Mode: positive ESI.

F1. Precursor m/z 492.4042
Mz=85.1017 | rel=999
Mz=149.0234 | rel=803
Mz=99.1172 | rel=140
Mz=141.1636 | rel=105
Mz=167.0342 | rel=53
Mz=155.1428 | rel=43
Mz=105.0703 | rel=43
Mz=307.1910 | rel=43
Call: Likely formula C30H50O4 ([M+NH4]+, ion C30H54NO4+). Class: Benzene and substituted derivatives. tR 425 s.
Peak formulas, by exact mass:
- m/z 85.1017 C6H13+
- m/z 99.1172 C7H15+
- m/z 105.0703 C8H9+
- m/z 141.1636 C10H21+
- m/z 149.0234 C8H5O3+
- m/z 155.1428 C10H19O+
- m/z 167.0342 C8H7O4+
- m/z 307.1910 C18H27O4+ (C12H27N lost)
Possible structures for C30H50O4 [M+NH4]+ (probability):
- 0.04 Diundecyl phthalate, CCCCCCCCCCCOC(=O)c1ccccc1C(=O)OCCCCCCCCCCC
- 0.03 bis(9-methyldecyl) benzene-1,4-dicarboxylate, CC(C)CCCCCCCCOC(=O)c1ccc(C(=O)OCCCCCCCCC(C)C)cc1
- 0.03 CCCCCCCCCCCCOC(=O)c1ccc(C(=O)OCCCCCCCCCC)cc1 (in silico)
- 0.90 other

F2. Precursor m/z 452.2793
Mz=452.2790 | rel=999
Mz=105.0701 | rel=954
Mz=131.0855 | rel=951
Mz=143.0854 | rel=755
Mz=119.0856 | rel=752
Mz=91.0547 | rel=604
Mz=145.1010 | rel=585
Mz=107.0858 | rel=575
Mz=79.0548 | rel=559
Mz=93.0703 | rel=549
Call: Likely formula C28H37NO4 ([M+H]+, ion C28H38NO4+). tR 371 s.
Peak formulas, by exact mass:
- m/z 79.0548 C6H7+
- m/z 91.0547 C7H7+
- m/z 93.0703 C7H9+
- m/z 105.0701 C8H9+
- m/z 107.0858 C8H11+
- m/z 119.0856 C9H11+
- m/z 131.0855 C10H11+
- m/z 143.0854 C11H11+
- m/z 145.1010 C11H13+
- m/z 452.2790 precursor

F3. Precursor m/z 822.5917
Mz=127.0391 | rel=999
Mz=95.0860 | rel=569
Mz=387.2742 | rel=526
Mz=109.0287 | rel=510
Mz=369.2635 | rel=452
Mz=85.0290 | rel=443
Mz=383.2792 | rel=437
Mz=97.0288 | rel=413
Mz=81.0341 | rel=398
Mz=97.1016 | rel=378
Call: Likely formula C43H80O13 ([M+NH4]+, ion C43H84NO13+). Class: Saccharolipids. tR 440 s.
Peak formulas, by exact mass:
- m/z 81.0341 C5H5O+
- m/z 85.0290 C4H5O2+
- m/z 95.0860 C7H11+
- m/z 97.0288 C5H5O2+
- m/z 97.1016 C7H13+
- m/z 109.0287 C6H5O2+
- m/z 127.0391 C6H7O3+
- m/z 369.2635 C21H37O5+
- m/z 383.2792 C22H39O5+
- m/z 387.2742 C21H39O6+

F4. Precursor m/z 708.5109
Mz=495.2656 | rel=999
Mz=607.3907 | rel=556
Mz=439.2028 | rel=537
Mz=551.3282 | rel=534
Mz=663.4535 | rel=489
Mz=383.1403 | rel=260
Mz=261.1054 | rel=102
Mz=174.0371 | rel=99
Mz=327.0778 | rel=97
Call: No annotation. tR 438 s.

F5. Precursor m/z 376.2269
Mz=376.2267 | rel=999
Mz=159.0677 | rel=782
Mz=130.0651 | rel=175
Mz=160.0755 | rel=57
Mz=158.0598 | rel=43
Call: Likely formula C25H29NO2 ([M+H]+, ion C25H30NO2+). tR 379 s.
Peak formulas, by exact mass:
- m/z 130.0651 C9H8N+
- m/z 158.0598 C10H8NO+
- m/z 159.0677 C10H9NO+•
- m/z 160.0755 C10H10NO+
- m/z 376.2267 precursor

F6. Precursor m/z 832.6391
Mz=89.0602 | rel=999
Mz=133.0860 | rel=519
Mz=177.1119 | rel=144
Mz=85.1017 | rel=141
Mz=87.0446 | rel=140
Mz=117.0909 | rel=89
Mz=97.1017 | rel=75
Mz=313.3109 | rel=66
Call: Likely formula C42H86O14 ([M+NH4]+, ion C42H90NO14+). Class: Organooxygen compounds. tR 461 s.
Peak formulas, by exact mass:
- m/z 85.1017 C6H13+
- m/z 87.0446 C4H7O2+
- m/z 89.0602 C4H9O2+
- m/z 97.1017 C7H13+
- m/z 117.0909 C6H13O2+
- m/z 133.0860 C6H13O3+
- m/z 177.1119 C8H17O4+
- m/z 313.3109 C20H41O2+
Possible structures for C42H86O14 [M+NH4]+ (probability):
- 0.30 CCCCCCCCCCCCCCCCOCCOCCOCCOCCOCCOCCOCCOCCOCCOCCOCCOCCOCCO
- 0.70 other

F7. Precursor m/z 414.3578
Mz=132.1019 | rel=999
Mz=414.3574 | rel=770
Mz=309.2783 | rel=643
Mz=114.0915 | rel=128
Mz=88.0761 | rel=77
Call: Ion formula C24H48NO4+; adduct and structure open. Class: Fatty Acyls. tR 377 s.
Peak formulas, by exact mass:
- m/z 88.0761 C4H10NO+
- m/z 114.0915 C6H12NO+
- m/z 132.1019 C6H14NO2+
- m/z 309.2783 C20H37O2+ (C4H11NO2 lost)
- m/z 414.3574 precursor

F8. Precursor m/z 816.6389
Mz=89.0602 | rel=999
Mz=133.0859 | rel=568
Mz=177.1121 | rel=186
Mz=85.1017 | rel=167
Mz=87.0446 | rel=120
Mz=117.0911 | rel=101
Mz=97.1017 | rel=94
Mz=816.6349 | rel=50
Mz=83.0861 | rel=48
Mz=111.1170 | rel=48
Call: Likely formula C42H86O13 ([M+NH4]+, ion C42H90NO13+). Class: Organooxygen compounds. tR 498 s.
Peak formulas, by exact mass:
- m/z 83.0861 C6H11+
- m/z 85.1017 C6H13+
- m/z 87.0446 C4H7O2+
- m/z 89.0602 C4H9O2+
- m/z 97.1017 C7H13+
- m/z 111.1170 C8H15+
- m/z 117.0911 C6H13O2+
- m/z 133.0859 C6H13O3+
- m/z 177.1121 C8H17O4+
- m/z 816.6349 precursor
Possible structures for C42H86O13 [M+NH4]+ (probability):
- 0.30 CCCCCCCCCCCCCCCCCCOCCOCCOCCOCCOCCOCCOCCOCCOCCOCCOCCOCCO
- 0.70 other

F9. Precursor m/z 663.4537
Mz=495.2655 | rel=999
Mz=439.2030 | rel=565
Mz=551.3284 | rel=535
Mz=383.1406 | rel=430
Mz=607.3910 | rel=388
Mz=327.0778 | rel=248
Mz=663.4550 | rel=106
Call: Putatively Tris(2,4-di-tert-butylphenyl)phosphate (C42H63O4P, [M+H]+): CC(C)(C)c1ccc(OP(=O)(Oc2ccc(C(C)(C)C)cc2C(C)(C)C)Oc2ccc(C(C)(C)C)cc2C(C)(C)C)c(C(C)(C)C)c1 Possibly an in-source product of F4. tR 441 s.
Peak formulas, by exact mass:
- m/z 383.1406 C22H24O4P+
- m/z 439.2030 C26H32O4P+
- m/z 495.2655 C30H40O4P+ (C12H24 lost)
- m/z 551.3284 C34H48O4P+ (C8H16 lost)
- m/z 607.3910 C38H56O4P+ (C4H8 lost)
- m/z 663.4550 precursor

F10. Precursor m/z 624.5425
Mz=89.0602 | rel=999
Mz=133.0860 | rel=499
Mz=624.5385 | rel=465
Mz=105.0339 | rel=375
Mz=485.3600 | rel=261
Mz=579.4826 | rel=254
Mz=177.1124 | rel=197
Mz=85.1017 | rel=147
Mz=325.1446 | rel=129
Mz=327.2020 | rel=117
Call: Likely formula C34H70O8 ([M+NH4]+, ion C34H74NO8+). tR 503 s.
Peak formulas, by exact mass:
- m/z 85.1017 C6H13+
- m/z 105.0339 C7H5O+
- m/z 327.2020 C14H31O8+
- m/z 579.4826 C32H67O8+ (C2H7N lost)
- m/z 624.5385 precursor
Possible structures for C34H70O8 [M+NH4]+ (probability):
- 0.16 CCCCCCCCCCCCCCCCCCCCOCCOCCOCCOCCOCCOCCOCCO (in silico)
- 0.06 CC(C)CCCC(C)CCCC(C)CCCC(C)CCOCCOCCOCCOCCOCCOCCOCCO
- 0.78 other

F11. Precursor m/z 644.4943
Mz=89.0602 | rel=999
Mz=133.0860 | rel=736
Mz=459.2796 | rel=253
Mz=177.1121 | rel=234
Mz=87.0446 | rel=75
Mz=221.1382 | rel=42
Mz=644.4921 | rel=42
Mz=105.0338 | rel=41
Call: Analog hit: Polidocanol | CCCCCCCCCCCCOCCOCCOCCOCCOCCOCCOCCOCCOCCO | [M+NH4]+ | delta +44.0262 | +C2H4O. Likely C32H66O11, observed as [M+NH4]+. The formula is firmer than the structure. tR 405 s.
Peak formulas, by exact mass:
- m/z 87.0446 C4H7O2+
- m/z 89.0602 C4H9O2+
- m/z 133.0860 C6H13O3+
- m/z 177.1121 C8H17O4+
- m/z 221.1382 C10H21O5+
- m/z 459.2796 C20H43O11+ (C12H27N lost)
- m/z 644.4921 precursor

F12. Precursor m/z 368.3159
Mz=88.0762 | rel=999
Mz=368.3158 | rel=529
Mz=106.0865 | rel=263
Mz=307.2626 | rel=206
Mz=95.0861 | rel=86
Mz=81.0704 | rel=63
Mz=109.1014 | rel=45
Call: Lipid FA 18:2 amide of diethanolamine (C22H41NO3, [M+H]+); chains and positions are not fixed. tR 372 s.
Peak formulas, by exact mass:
- m/z 81.0704 C6H9+
- m/z 88.0762 C4H10NO+
- m/z 95.0861 C7H11+
- m/z 106.0865 C4H12NO2+
- m/z 109.1014 C8H13+
- m/z 307.2626 C20H35O2+ (C2H7NO lost)
- m/z 368.3158 precursor

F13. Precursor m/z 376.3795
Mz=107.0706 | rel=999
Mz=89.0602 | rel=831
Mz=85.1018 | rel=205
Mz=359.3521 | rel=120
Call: Likely formula C22H46O3 ([M+NH4]+, ion C22H50NO3+). tR 513 s.
Peak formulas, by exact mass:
- m/z 85.1018 C6H13+
- m/z 107.0706 C4H11O3+
- m/z 359.3521 C22H47O3+ (NH3 lost)
Possible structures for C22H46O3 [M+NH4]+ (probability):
- 0.42 2-(2-octadecoxyethoxy)ethanol, CCCCCCCCCCCCCCCCCCOCCOCCO
- 0.16 2-[2-(16-methylheptadecoxy)ethoxy]ethanol, CC(C)CCCCCCCCCCCCCCCOCCOCCO
- 0.42 other

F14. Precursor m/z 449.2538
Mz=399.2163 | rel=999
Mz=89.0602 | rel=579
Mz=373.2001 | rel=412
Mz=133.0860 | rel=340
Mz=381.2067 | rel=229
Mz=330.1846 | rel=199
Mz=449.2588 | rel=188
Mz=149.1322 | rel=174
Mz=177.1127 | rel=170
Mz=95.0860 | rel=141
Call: Ion formula C25H37O7+; adduct and structure open. tR 393 s.
Peak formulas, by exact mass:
- m/z 95.0860 C7H11+
- m/z 149.1322 C11H17+
- m/z 330.1846 C20H26O4+•
- m/z 373.2001 C22H29O5+ (C3H8O2 lost)
- m/z 381.2067 C24H29O4+ (CH8O3 lost)
- m/z 399.2163 C24H31O5+ (CH6O2 lost)
- m/z 449.2588 precursor

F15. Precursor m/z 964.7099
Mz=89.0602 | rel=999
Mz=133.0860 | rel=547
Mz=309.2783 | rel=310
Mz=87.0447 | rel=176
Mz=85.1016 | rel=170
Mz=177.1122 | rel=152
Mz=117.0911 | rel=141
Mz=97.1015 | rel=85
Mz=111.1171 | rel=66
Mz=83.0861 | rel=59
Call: Likely formula C48H98O17 ([M+NH4]+, ion C48H102NO17+). tR 456 s.
Peak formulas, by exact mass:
- m/z 83.0861 C6H11+
- m/z 85.1016 C6H13+
- m/z 87.0447 C4H7O2+
- m/z 89.0602 C4H9O2+
- m/z 97.1015 C7H13+
- m/z 111.1171 C8H15+
- m/z 117.0911 C6H13O2+
- m/z 133.0860 C6H13O3+
- m/z 177.1122 C8H17O4+
- m/z 309.2783 C20H37O2+
Possible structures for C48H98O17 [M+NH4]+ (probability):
- 0.30 CCCCCCCCCCCCCCCCOCCOCCOCCOCCOCCOCCOCCOCCOCCOCCOCCOCCOCCOCCOCCOCCO
- 0.70 other

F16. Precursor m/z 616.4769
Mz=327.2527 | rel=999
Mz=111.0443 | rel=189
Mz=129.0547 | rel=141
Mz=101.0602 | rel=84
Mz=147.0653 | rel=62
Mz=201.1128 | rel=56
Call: Likely formula C34H62O8 ([M+NH4]+, ion C34H66NO8+). Class: Fatty Acyls. tR 517 s.
Peak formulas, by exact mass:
- m/z 101.0602 C5H9O2+
- m/z 111.0443 C6H7O2+
- m/z 129.0547 C6H9O3+
- m/z 147.0653 C6H11O4+
- m/z 201.1128 C10H17O4+
- m/z 327.2527 C19H35O4+

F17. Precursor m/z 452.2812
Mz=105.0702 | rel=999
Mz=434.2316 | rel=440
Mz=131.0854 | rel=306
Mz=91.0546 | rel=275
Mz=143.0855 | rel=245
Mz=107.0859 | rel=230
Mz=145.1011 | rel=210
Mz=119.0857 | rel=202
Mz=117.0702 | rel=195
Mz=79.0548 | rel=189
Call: Likely formula C28H37NO4 ([M+H]+, ion C28H38NO4+). tR 395 s.
Peak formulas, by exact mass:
- m/z 79.0548 C6H7+
- m/z 91.0546 C7H7+
- m/z 105.0702 C8H9+
- m/z 107.0859 C8H11+
- m/z 117.0702 C9H9+
- m/z 119.0857 C9H11+
- m/z 131.0854 C10H11+
- m/z 143.0855 C11H11+
- m/z 145.1011 C11H13+

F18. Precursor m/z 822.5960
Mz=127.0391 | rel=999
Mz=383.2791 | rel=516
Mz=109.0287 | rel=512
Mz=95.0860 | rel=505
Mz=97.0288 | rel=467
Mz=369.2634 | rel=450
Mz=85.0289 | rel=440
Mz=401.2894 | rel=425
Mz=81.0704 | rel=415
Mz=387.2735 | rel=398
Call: Likely formula C43H80O13 ([M+NH4]+, ion C43H84NO13+). tR 441 s.
Peak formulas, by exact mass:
- m/z 81.0704 C6H9+
- m/z 85.0289 C4H5O2+
- m/z 95.0860 C7H11+
- m/z 97.0288 C5H5O2+
- m/z 109.0287 C6H5O2+
- m/z 127.0391 C6H7O3+
- m/z 369.2634 C21H37O5+
- m/z 383.2791 C22H39O5+
- m/z 387.2735 C21H39O6+
- m/z 401.2894 C22H41O6+

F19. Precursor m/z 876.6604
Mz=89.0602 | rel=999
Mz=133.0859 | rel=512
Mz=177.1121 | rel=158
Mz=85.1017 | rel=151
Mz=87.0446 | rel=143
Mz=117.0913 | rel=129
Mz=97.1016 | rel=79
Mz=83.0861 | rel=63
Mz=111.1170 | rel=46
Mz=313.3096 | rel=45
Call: Likely formula C44H90O15 ([M+NH4]+, ion C44H94NO15+). Class: Organooxygen compounds. tR 458 s.
Peak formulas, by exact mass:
- m/z 83.0861 C6H11+
- m/z 85.1017 C6H13+
- m/z 87.0446 C4H7O2+
- m/z 89.0602 C4H9O2+
- m/z 97.1016 C7H13+
- m/z 111.1170 C8H15+
- m/z 117.0913 C6H13O2+
- m/z 133.0859 C6H13O3+
- m/z 177.1121 C8H17O4+
- m/z 313.3096 C20H41O2+
Possible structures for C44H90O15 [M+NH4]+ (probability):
- 0.43 CCCCCCCCCCCCCCCCOCCOCCOCCOCCOCCOCCOCCOCCOCCOCCOCCOCCOCCOCCO
- 0.57 other

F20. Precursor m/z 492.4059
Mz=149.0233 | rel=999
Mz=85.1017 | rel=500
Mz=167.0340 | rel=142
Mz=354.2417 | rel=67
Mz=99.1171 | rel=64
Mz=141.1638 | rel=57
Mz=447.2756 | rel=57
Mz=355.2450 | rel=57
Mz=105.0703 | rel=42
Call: Likely formula C30H50O4 ([M+NH4]+, ion C30H54NO4+). Class: Benzene and substituted derivatives. tR 437 s.
Peak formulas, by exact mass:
- m/z 85.1017 C6H13+
- m/z 99.1171 C7H15+
- m/z 105.0703 C8H9+
- m/z 141.1638 C10H21+
- m/z 149.0233 C8H5O3+
- m/z 167.0340 C8H7O4+
Possible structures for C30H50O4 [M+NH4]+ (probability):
- 0.04 Diundecyl phthalate, CCCCCCCCCCCOC(=O)c1ccccc1C(=O)OCCCCCCCCCCC
- 0.03 bis(9-methyldecyl) benzene-1,4-dicarboxylate, CC(C)CCCCCCCCOC(=O)c1ccc(C(=O)OCCCCCCCCC(C)C)cc1
- 0.03 CCCCCCCCCCCCOC(=O)c1ccc(C(=O)OCCCCCCCCCC)cc1 (in silico)
- 0.90 other

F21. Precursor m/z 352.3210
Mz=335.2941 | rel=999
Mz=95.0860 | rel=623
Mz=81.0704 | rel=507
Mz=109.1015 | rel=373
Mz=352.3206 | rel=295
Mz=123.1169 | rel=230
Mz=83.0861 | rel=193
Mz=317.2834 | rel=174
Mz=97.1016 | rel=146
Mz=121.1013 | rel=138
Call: Ion formula C22H42NO2+; adduct and structure open. tR 427 s.
Peak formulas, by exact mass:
- m/z 81.0704 C6H9+
- m/z 83.0861 C6H11+
- m/z 95.0860 C7H11+
- m/z 97.1016 C7H13+
- m/z 109.1015 C8H13+
- m/z 121.1013 C9H13+
- m/z 123.1169 C9H15+
- m/z 317.2834 C22H37O+ (H2O + NH3 lost)
- m/z 335.2941 C22H39O2+ (NH3 lost)
- m/z 352.3206 precursor

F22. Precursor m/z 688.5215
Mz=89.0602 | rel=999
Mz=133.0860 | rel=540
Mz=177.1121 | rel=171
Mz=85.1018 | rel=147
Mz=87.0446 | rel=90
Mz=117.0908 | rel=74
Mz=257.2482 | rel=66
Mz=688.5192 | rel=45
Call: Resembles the [M+NH4]+ spectrum of Polidocanol (CCCCCCCCCCCCOCCOCCOCCOCCOCCOCCOCCOCCOCCO, m/z 600.4681); the precursor differs by +C4H8O2. Ion C34H74NO12+, neutral C34H70O12. The link is tentative. tR 415 s.
Peak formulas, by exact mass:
- m/z 85.1018 C6H13+
- m/z 87.0446 C4H7O2+
- m/z 89.0602 C4H9O2+
- m/z 117.0908 C6H13O2+
- m/z 133.0860 C6H13O3+
- m/z 177.1121 C8H17O4+
- m/z 257.2482 C16H33O2+
- m/z 688.5192 precursor

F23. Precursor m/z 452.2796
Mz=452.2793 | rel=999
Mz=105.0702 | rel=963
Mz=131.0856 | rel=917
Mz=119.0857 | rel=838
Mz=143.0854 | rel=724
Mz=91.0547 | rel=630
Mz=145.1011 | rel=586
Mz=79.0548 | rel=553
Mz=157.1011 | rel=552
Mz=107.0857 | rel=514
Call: Likely formula C28H37NO4 ([M+H]+, ion C28H38NO4+). tR 383 s.
Peak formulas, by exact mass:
- m/z 79.0548 C6H7+
- m/z 91.0547 C7H7+
- m/z 105.0702 C8H9+
- m/z 107.0857 C8H11+
- m/z 119.0857 C9H11+
- m/z 131.0856 C10H11+
- m/z 143.0854 C11H11+
- m/z 145.1011 C11H13+
- m/z 157.1011 C12H13+
- m/z 452.2793 precursor

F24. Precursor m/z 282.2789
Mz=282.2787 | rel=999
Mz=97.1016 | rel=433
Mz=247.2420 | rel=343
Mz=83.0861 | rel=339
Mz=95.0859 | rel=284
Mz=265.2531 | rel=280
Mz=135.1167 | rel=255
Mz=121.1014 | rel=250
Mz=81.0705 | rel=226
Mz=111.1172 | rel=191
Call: Ion formula C18H36NO+; adduct and structure open. Class: Fatty Acyls. Possibly formed in the source. tR 438 s.
Peak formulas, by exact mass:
- m/z 81.0705 C6H9+
- m/z 83.0861 C6H11+ (C12H25NO lost)
- m/z 95.0859 C7H11+ (C11H25NO lost)
- m/z 97.1016 C7H13+ (C11H23NO lost)
- m/z 111.1172 C8H15+ (C10H21NO lost)
- m/z 121.1014 C9H13+ (C9H23NO lost)
- m/z 135.1167 C10H15+ (C8H21NO lost)
- m/z 247.2420 C18H31+ (H2O + NH3 lost)
- m/z 265.2531 C18H33O+ (NH3 lost)
- m/z 282.2787 precursor

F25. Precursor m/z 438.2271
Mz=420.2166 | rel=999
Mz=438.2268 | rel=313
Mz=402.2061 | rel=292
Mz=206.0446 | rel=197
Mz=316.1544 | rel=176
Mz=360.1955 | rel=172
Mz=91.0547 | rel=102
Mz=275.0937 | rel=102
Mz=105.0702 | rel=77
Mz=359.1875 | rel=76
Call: Ion formula C26H32NO5+; adduct and structure open. tR 402 s.
Peak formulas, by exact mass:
- m/z 91.0547 C7H7+
- m/z 105.0702 C8H9+
- m/z 206.0446 C10H8NO4+
- m/z 275.0937 C18H13NO2+•
- m/z 316.1544 C18H22NO4+ (C8H10O lost)
- m/z 359.1875 C21H27O5+ (C5H5N lost)
- m/z 360.1955 C24H26NO2+ (C2H6O3 lost)
- m/z 402.2061 C26H28NO3+ (2 H2O lost)
- m/z 420.2166 C26H30NO4+ (H2O lost)
- m/z 438.2268 precursor

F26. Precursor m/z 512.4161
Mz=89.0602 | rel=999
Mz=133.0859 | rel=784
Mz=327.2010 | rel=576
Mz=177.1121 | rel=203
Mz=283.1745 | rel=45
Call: Likely formula C26H54O8 ([M+NH4]+, ion C26H58NO8+). tR 408 s.
Peak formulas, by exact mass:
- m/z 89.0602 C4H9O2+
- m/z 133.0859 C6H13O3+
- m/z 177.1121 C8H17O4+
- m/z 283.1745 C12H27O7+
- m/z 327.2010 C14H31O8+ (C12H27N lost)
Possible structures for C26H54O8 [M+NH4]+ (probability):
- 0.30 Dodecylheptaglycol, CCCCCCCCCCCCOCCOCCOCCOCCOCCOCCOCCO
- 0.05 CCCCCCCCCCC(C)OCCOCCOCCOCCOCCOCCOCCO (in silico)
- 0.65 other

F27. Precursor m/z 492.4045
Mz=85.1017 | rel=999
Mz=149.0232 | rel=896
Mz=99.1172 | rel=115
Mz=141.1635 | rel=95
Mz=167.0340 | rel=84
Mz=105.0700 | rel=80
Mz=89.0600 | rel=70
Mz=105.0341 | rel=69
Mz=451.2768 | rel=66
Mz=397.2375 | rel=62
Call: Likely formula C30H50O4 ([M+NH4]+, ion C30H54NO4+). Class: Benzene and substituted derivatives. tR 406 s.
Peak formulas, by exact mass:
- m/z 85.1017 C6H13+
- m/z 99.1172 C7H15+
- m/z 105.0341 C7H5O+
- m/z 105.0700 C8H9+
- m/z 141.1635 C10H21+
- m/z 149.0232 C8H5O3+
- m/z 167.0340 C8H7O4+
Possible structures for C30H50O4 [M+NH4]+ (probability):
- 0.04 Diundecyl phthalate, CCCCCCCCCCCOC(=O)c1ccccc1C(=O)OCCCCCCCCCCC
- 0.03 bis(9-methyldecyl) benzene-1,4-dicarboxylate, CC(C)CCCCCCCCOC(=O)c1ccc(C(=O)OCCCCCCCCC(C)C)cc1
- 0.03 CCCCCCCCCCCCOC(=O)c1ccc(C(=O)OCCCCCCCCCC)cc1 (in silico)
- 0.90 other

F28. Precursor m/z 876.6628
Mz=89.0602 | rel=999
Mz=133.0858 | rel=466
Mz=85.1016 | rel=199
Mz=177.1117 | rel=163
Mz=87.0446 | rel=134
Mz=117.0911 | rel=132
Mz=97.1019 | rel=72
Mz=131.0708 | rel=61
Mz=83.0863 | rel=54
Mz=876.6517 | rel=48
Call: Likely formula C44H90O15 ([M+NH4]+, ion C44H94NO15+). Class: Organooxygen compounds. tR 460 s.
Peak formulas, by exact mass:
- m/z 83.0863 C6H11+
- m/z 85.1016 C6H13+
- m/z 87.0446 C4H7O2+
- m/z 89.0602 C4H9O2+
- m/z 97.1019 C7H13+
- m/z 117.0911 C6H13O2+
- m/z 131.0708 C6H11O3+
- m/z 133.0858 C6H13O3+
- m/z 177.1117 C8H17O4+
Possible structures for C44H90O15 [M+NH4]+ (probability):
- 0.43 CCCCCCCCCCCCCCCCOCCOCCOCCOCCOCCOCCOCCOCCOCCOCCOCCOCCOCCOCCO
- 0.57 other

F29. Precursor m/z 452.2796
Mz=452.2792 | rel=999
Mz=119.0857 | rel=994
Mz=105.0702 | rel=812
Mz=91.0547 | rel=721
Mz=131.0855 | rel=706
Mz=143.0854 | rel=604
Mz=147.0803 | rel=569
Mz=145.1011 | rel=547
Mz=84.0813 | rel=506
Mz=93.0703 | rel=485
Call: Likely formula C28H37NO4 ([M+H]+, ion C28H38NO4+). tR 377 s.
Peak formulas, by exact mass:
- m/z 84.0813 C5H10N+
- m/z 91.0547 C7H7+
- m/z 93.0703 C7H9+
- m/z 105.0702 C8H9+
- m/z 119.0857 C9H11+
- m/z 131.0855 C10H11+
- m/z 143.0854 C11H11+
- m/z 145.1011 C11H13+
- m/z 147.0803 C10H11O+
- m/z 452.2792 precursor

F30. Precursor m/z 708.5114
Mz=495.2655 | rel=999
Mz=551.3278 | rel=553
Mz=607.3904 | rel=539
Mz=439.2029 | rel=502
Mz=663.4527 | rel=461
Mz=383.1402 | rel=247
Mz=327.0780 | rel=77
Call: Unassigned. tR 432 s.

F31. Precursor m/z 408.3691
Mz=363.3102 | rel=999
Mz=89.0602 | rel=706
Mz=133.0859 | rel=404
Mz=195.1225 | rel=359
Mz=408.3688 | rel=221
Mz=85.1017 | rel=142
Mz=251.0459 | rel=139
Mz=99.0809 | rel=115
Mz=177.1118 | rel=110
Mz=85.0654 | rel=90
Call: Likely formula C22H46O5 ([M+NH4]+, ion C22H50NO5+). tR 419 s.
Peak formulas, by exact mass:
- m/z 85.0654 C5H9O+
- m/z 85.1017 C6H13+
- m/z 99.0809 C6H11O+
- m/z 195.1225 C8H19O5+
- m/z 363.3102 C20H43O5+ (C2H7N lost)
- m/z 408.3688 precursor
Possible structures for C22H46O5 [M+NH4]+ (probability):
- 0.23 2-[2-[2-(2-tetradecoxyethoxy)ethoxy]ethoxy]ethanol, CCCCCCCCCCCCCCOCCOCCOCCOCCO
- 0.77 other

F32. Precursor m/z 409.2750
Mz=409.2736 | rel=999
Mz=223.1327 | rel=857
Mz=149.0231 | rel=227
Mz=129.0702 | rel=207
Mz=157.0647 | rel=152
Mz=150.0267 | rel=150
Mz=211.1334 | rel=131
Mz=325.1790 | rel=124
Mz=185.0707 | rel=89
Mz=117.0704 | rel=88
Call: Ion formula C27H37O3+; adduct and structure open. tR 464 s.
Peak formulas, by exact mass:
- m/z 117.0704 C9H9+
- m/z 129.0702 C10H9+
- m/z 149.0231 C8H5O3+
- m/z 157.0647 C11H9O+
- m/z 211.1334 C12H19O3+ (C15H18 lost)
- m/z 223.1327 C13H19O3+ (C14H18 lost)
- m/z 325.1790 C21H25O3+ (C6H12 lost)
- m/z 409.2736 precursor

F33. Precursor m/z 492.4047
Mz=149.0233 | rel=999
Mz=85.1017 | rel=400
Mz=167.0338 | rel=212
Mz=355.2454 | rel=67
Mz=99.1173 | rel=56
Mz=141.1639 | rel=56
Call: Likely formula C30H50O4 ([M+NH4]+, ion C30H54NO4+). Class: Benzene and substituted derivatives. tR 431 s.
Peak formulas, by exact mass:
- m/z 85.1017 C6H13+
- m/z 99.1173 C7H15+
- m/z 141.1639 C10H21+
- m/z 149.0233 C8H5O3+
- m/z 167.0338 C8H7O4+
Possible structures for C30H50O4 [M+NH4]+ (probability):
- 0.04 Diundecyl phthalate, CCCCCCCCCCCOC(=O)c1ccccc1C(=O)OCCCCCCCCCCC
- 0.03 bis(9-methyldecyl) benzene-1,4-dicarboxylate, CC(C)CCCCCCCCOC(=O)c1ccc(C(=O)OCCCCCCCCC(C)C)cc1
- 0.03 CCCCCCCCCCCCOC(=O)c1ccc(C(=O)OCCCCCCCCCC)cc1 (in silico)
- 0.90 other

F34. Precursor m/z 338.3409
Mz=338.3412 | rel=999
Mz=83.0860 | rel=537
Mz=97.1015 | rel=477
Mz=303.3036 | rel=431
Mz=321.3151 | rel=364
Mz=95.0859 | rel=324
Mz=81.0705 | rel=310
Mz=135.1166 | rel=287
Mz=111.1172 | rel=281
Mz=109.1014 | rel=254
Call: Likely formula C22H43NO ([M+H]+, ion C22H44NO+). Class: Fatty Acyls. tR 496 s.
Peak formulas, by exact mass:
- m/z 81.0705 C6H9+
- m/z 83.0860 C6H11+
- m/z 95.0859 C7H11+
- m/z 97.1015 C7H13+
- m/z 109.1014 C8H13+
- m/z 111.1172 C8H15+
- m/z 135.1166 C10H15+
- m/z 303.3036 C22H39+ (H2O + NH3 lost)
- m/z 321.3151 C22H41O+ (NH3 lost)
- m/z 338.3412 precursor

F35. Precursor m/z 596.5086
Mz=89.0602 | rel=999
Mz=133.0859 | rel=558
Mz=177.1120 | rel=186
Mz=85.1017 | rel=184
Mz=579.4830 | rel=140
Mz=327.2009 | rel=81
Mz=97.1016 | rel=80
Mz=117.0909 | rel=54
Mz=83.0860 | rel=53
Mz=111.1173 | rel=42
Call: Likely formula C32H66O8 ([M+NH4]+, ion C32H70NO8+). Class: Organooxygen compounds. tR 506 s.
Peak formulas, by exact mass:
- m/z 83.0860 C6H11+
- m/z 85.1017 C6H13+
- m/z 97.1016 C7H13+
- m/z 111.1173 C8H15+
- m/z 117.0909 C6H13O2+
- m/z 327.2009 C14H31O8+
- m/z 579.4830 C32H67O8+ (NH3 lost)
Possible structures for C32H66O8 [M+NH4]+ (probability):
- 0.51 CCCCCCCCCCCCCCCCCCOCCOCCOCCOCCOCCOCCOCCO
- 0.49 other

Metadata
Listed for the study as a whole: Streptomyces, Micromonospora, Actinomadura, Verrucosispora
MS platform: Q Exactive
Study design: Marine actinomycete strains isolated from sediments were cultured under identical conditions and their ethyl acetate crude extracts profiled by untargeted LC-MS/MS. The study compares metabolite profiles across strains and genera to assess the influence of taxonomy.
Sample metadata: material: bacterial culture crude extract; medium: medium A1; time: 7 days; method: Q Exactive, C18, positive mode; strain: PTE-025; extract: ethyl acetate
Data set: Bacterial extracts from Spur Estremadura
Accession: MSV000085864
